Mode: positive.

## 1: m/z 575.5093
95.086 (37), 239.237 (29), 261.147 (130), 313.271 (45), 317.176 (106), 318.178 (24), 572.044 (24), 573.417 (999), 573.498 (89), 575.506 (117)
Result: Not annotated. Observed at 10.0 min.

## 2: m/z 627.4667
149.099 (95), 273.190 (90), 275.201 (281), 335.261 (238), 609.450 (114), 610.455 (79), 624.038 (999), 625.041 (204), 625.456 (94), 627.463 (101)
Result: Unassigned. Observed at 10.1 min.

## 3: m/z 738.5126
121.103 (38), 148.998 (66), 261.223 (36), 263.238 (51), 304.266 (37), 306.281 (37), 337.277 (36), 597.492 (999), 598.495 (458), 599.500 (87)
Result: Ion C41H73NO8P+, likely [M+H]+ of C41H72NO8P; structure open. Likely class: Glycerophospholipids. Observed at 10.1 min.
Fragment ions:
  263.238 C18H31O+
  597.492 C39H65O4+

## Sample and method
Source given for the study: food metagenome
Mass spectrometer: maXis
Preparation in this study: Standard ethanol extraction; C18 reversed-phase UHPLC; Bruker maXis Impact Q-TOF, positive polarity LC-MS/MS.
Study design: Global FoodOmics survey of metabolites in many fruits and vegetables, extracted with ethanol. Each run is a different food item, with no experimental treatment groups, plus blanks and a standard mix.
Extract: ethanol
Material: cauliflower
Treatment: raw
Method: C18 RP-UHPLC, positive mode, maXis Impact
Data set: GFOP - Food - Plate12 fruit vegetable
Repository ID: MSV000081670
